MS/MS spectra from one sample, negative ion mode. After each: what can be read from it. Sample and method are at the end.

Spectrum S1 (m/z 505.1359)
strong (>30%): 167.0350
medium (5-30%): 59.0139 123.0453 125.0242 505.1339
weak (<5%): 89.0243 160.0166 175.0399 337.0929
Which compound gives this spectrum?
Main product ions: 167.0350 C8H7O4-, 123.0453 C7H7O2-, 59.0139 C2H3O2-. Tentative composition C24H25O12-. Estimated probability 0.51. CE 27.5.

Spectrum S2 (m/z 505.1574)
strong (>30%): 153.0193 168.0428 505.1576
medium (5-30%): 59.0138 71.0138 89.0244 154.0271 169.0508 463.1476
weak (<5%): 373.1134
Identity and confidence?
Fragments: 169.0508 C8H9O4-, 153.0193 C7H5O4-, 59.0138 C2H3O2-. Likely formula C21H30O14 ([M-H]-, ion C21H29O14-). Estimated probability 0.97. CE 27.5.

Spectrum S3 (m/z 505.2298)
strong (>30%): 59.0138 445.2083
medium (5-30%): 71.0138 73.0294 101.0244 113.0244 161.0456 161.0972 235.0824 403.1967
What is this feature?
The ion is C23H37O12-. Estimated probability 0.99. CE 27.5.

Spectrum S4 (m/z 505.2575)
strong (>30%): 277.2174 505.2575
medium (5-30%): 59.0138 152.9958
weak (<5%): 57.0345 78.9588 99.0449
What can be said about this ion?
Lipid LPG 18:3 (C24H43O9P, [M-H]-); chains and positions are not fixed. Estimated probability 0.94. CE 27.5.

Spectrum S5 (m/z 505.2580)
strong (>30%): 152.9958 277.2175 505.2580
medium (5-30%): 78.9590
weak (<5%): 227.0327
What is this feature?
Peaks explained: 277.2175 C18H29O2-, 152.9958 C3H6O5P-, 78.9590 O3P-. Level 3: LPG 18:3 | C24H43O9P | [M-H]-. CE 27.5.

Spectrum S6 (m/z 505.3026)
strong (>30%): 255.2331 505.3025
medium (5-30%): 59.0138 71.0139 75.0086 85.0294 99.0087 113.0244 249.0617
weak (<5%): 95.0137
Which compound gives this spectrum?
Likely formula C25H46O10 ([M-H]-, ion C25H45O10-). Estimated probability 0.99. CE 27.5.
Structure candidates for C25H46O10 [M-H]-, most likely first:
CCCCCCCCCCCCCCCC(=O)OCC(O)COC1OC(C(=O)O)C(O)C(O)C1O (in silico) (9%)
CCCCCCCCCCCCCCCC(=O)OCC(CO)OC1OC(C(=O)O)C(O)C(O)C1O (in silico) (5%)
other (86%)

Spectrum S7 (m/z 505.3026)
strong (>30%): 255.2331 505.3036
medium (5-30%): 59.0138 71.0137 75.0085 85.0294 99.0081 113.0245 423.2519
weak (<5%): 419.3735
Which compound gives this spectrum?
Fragment formulas: 255.2331 C16H31O2-, 113.0245 C5H5O3-, 85.0294 C4H5O2-, 59.0138 C2H3O2-. Likely formula C25H46O10 ([M-H]-, ion C25H45O10-). Estimated probability 0.93. CE 27.5.
Structure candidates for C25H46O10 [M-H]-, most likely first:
CCCCCCCCCCCCCCCC(=O)OCC(O)COC1OC(C(=O)O)C(O)C(O)C1O (in silico) (9%)
CCCCCCCCCCCCCCCC(=O)OCC(CO)OC1OC(C(=O)O)C(O)C(O)C1O (in silico) (5%)
other (86%)

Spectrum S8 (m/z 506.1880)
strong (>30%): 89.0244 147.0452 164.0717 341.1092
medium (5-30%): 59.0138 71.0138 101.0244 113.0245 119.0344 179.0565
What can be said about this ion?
Main product ions: 341.1092 C12H21O11-, 164.0717 C9H10NO2-, 147.0452 C9H7O2-, 89.0244 C3H5O3-. Level 4: C21H32NO13-. CE 27.5.

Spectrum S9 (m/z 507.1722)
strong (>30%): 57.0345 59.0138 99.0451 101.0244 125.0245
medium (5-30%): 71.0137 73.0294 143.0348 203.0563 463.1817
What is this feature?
Fragment formulas: 125.0245 C6H5O3-, 99.0451 C5H7O2-, 59.0138 C2H3O2-, 57.0345 C3H5O-. The ion is C21H31O14-. Estimated probability 0.95. CE 27.5.

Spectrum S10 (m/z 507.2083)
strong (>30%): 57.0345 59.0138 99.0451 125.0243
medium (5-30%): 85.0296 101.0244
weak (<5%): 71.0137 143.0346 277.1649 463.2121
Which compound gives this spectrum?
Fragment formulas: 99.0451 C5H7O2-, 59.0138 C2H3O2-, 57.0345 C3H5O-. The ion is C22H35O13-. Estimated probability 1.00. CE 27.5.

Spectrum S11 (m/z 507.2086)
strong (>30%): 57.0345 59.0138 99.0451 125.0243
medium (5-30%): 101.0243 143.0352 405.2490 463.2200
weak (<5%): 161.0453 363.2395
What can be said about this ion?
Fragment formulas: 125.0243 C6H5O3-, 99.0451 C5H7O2-, 59.0138 C2H3O2-, 57.0345 C3H5O-. The ion is C22H35O13-. Estimated probability 1.00. CE 27.5.

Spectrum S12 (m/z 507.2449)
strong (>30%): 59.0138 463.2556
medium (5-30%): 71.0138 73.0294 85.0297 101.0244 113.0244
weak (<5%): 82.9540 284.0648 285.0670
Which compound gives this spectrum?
Fragment formulas: 463.2556 C22H39O10-, 113.0244 C5H5O3-, 101.0244 C4H5O3-, 85.0297 C4H5O2-, 71.0138 C3H3O2-, 59.0138 C2H3O2-. The ion is C23H39O12-. Estimated probability 0.99. CE 27.5.

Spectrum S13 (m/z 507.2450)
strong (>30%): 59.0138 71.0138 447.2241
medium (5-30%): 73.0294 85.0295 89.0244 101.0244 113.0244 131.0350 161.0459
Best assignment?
Likely formula C21H36O10 ([M+CH3COO]-, ion C23H39O12-). Estimated probability 0.95. CE 27.5.

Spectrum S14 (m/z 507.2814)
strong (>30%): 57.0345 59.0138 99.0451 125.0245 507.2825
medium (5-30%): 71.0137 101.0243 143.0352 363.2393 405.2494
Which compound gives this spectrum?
Tentative composition C24H43O11-. Estimated probability 0.83. CE 27.5.

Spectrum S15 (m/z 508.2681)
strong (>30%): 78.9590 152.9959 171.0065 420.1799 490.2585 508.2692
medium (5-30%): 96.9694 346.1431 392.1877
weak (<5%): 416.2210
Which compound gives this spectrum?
Fragment formulas: 490.2585 C23H41NO8P-, 420.1799 C18H31NO8P-, 171.0065 C3H8O6P-, 152.9959 C3H6O5P-, 96.9694 H2O4P-, 78.9590 O3P-. Likely formula C23H44NO9P ([M-H]-, ion C23H43NO9P-). Estimated probability 0.87. CE 27.5.

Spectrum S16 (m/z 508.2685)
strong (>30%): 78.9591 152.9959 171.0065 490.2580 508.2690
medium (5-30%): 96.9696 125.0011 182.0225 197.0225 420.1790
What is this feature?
Peaks explained: 490.2580 C23H41NO8P-, 171.0065 C3H8O6P-, 78.9591 O3P-. Likely formula C23H44NO9P ([M-H]-, ion C23H43NO9P-). Estimated probability 0.83. CE 27.5.

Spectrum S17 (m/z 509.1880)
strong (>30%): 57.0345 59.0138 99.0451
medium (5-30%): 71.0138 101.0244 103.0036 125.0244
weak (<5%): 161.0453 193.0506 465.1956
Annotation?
Fragments: 125.0244 C6H5O3-, 99.0451 C5H7O2-, 59.0138 C2H3O2-, 57.0345 C3H5O-. The ion is C21H33O14-. Estimated probability 0.99. CE 27.5.

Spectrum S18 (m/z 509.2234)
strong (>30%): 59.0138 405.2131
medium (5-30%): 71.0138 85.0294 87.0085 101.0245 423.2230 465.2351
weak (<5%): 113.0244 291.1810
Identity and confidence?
Fragment formulas: 405.2131 C19H33O9-, 59.0138 C2H3O2-. Likely formula C22H38O13 ([M-H]-, ion C22H37O13-). Estimated probability 0.84. CE 27.5.

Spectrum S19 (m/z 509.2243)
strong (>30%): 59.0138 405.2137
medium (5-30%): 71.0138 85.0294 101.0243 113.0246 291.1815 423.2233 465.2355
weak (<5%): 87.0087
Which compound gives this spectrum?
The ion is C22H37O13-. Estimated probability 0.99. CE 27.5.

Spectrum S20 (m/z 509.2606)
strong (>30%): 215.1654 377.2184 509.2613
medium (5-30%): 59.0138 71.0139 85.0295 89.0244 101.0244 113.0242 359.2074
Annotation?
Likely formula C23H42O12 ([M-H]-, ion C23H41O12-). Likely class: Fatty Acyls. Estimated probability 0.99. CE 27.5.

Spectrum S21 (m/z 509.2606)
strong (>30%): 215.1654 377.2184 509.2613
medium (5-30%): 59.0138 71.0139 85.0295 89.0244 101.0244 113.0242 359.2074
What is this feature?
Likely formula C23H42O12 ([M-H]-, ion C23H41O12-). Estimated probability 0.99. CE 27.5.

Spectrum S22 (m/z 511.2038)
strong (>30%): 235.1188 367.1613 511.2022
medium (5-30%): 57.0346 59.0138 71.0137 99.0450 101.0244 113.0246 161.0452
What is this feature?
Formula only (level 4): ion C21H35O14-; adduct uncertain. CE 27.5.

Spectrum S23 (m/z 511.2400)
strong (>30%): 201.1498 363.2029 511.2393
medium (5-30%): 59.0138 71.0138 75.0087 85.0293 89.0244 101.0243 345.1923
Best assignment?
Main product ions: 363.2029 C17H31O8-, 201.1498 C11H21O3-. Tentative composition C22H39O13-. Estimated probability 0.89. CE 27.5.

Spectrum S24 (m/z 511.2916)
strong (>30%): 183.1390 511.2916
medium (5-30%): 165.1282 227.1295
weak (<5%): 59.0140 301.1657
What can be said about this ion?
Assigned ions: 227.1295 C12H19O4-, 183.1390 C11H19O2-, 165.1282 C11H17O-, 59.0140 C2H3O2-. Likely formula C27H44O9 ([M-H]-, ion C27H43O9-). Estimated probability 0.93. CE 27.5.

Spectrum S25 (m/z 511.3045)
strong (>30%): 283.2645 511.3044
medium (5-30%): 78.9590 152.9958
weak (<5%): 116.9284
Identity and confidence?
Fragments: 283.2645 C18H35O2-, 152.9958 C3H6O5P-. lysophosphatidylglycerol; LPG 18:0; C24H49O9P; [M-H]-. The spectrum gives chain length, not branching or attachment site. CE 27.5.

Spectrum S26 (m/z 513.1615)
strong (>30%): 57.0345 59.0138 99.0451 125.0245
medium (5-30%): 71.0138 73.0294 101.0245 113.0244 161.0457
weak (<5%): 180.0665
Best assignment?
Likely formula C23H30O13 ([M-H]-, ion C23H29O13-). Estimated probability 0.96. CE 27.5.

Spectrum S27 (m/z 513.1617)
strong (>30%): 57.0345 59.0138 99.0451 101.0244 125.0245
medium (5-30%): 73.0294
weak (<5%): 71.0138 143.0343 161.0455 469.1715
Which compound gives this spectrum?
Main product ions: 125.0245 C6H5O3-, 99.0451 C5H7O2-, 59.0138 C2H3O2-, 57.0345 C3H5O-. Likely formula C23H30O13 ([M-H]-, ion C23H29O13-). Estimated probability 0.96. CE 27.5.

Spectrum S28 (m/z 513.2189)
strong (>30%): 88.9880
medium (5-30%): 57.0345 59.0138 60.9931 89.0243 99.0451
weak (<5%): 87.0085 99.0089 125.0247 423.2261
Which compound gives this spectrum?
Tentative composition C21H37O14-. Estimated probability 0.58. CE 27.5.

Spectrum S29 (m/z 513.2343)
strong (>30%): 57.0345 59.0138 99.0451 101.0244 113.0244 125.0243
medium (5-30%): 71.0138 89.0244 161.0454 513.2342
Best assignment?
Likely formula C25H38O11 ([M-H]-, ion C25H37O11-). Estimated probability 0.99. CE 27.5.
Structure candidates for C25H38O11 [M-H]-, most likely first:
CC1=CC(=O)CC(C)(C)C1C=CC(C)OC1OC(COC(=O)CC(C)(O)CC(=O)O)C(O)C(O)C1O (in silico) (6%)
CC1=CC(=O)CC(C)(C)C1C=CC(C)OC1OC(CO)C(O)C(OC(=O)CC(C)(O)CC(=O)O)C1O (in silico) (5%)
other (89%)

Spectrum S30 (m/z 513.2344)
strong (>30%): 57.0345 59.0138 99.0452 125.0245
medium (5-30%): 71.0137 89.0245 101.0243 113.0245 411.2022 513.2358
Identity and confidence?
Main product ions: 99.0452 C5H7O2-, 59.0138 C2H3O2-. Likely formula C25H38O11 ([M-H]-, ion C25H37O11-). Estimated probability 0.98. CE 27.5.
Structure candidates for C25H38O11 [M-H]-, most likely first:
CC1=CC(=O)CC(C)(C)C1C=CC(C)OC1OC(COC(=O)CC(C)(O)CC(=O)O)C(O)C(O)C1O (in silico) (6%)
CC1=CC(=O)CC(C)(C)C1C=CC(C)OC1OC(CO)C(O)C(OC(=O)CC(C)(O)CC(=O)O)C1O (in silico) (5%)
other (89%)

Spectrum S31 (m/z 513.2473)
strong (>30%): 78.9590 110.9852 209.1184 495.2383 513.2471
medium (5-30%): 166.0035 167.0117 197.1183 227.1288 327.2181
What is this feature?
Peaks explained: 495.2383 C22H40O10P-, 209.1184 C12H17O3-, 110.9852 CH4O4P-, 78.9590 O3P-. Tentative composition C22H42O11P-. Estimated probability 0.58. CE 27.5.

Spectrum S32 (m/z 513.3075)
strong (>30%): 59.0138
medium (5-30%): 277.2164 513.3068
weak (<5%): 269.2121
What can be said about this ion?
The ion is C27H45O9-. Estimated probability 0.92. CE 27.5.

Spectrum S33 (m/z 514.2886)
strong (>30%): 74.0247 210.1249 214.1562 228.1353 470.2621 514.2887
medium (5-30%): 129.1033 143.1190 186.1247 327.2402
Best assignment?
Likely formula C23H41N5O8 ([M-H]-, ion C23H40N5O8-). Estimated probability 0.96. CE 27.5.

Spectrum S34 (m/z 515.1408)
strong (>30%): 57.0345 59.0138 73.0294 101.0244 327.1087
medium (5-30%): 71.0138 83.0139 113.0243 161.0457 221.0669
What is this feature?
The ion is C22H27O14-. Estimated probability 0.99. CE 27.5.

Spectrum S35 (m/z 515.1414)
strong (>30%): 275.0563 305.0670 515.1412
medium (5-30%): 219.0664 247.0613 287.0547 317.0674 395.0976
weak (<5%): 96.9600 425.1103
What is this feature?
Main product ions: 305.0670 C15H13O7-, 275.0563 C14H11O6-. Likely formula C22H28O14 ([M-H]-, ion C22H27O14-). Estimated probability 0.98. CE 27.5.
Structure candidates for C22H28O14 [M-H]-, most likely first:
CC(=CC(=O)O)c1c(O)c(C2OC(CO)C(O)C(O)C2O)c2c(c1O)C1OC(CO)C(O)C(O)C1O2 (29%)
Cc1cc(=O)c2c(O)c(C3OC(CO)C(O)C(O)C3O)c(O)c(C3OC(CO)C(O)C(O)C3O)c2o1 (in silico) (17%)
other (54%)

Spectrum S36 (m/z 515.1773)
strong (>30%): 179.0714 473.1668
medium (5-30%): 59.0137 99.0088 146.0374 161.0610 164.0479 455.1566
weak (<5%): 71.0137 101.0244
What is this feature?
Main product ions: 473.1668 C21H29O12-, 179.0714 C10H11O3-. The ion is C23H31O13-. Estimated probability 1.00. CE 27.5.

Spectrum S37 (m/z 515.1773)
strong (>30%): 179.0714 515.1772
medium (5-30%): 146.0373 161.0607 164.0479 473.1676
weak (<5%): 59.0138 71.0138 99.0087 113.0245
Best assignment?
The ion is C23H31O13-. Estimated probability 1.00. CE 27.5.

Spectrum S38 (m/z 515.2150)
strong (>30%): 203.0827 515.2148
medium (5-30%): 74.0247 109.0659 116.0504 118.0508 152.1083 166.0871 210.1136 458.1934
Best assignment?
Main product ions: 458.1934 C23H28N3O7-, 210.1136 C11H16NO3-, 203.0827 C11H11N2O2-, 152.1083 C9H14NO-, 118.0508 C4H8NO3-, 74.0247 C2H4NO2-. Likely formula C25H32N4O8 ([M-H]-, ion C25H31N4O8-). Likely class: Carboxylic acids and derivatives. Estimated probability 0.97. CE 27.5.

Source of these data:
Study organism: Astragalus membranaceus
Instrument: Q Exactive
Data set: Reference metabolome of Astragalus membranaceus, several tissues, redundant spectra removed
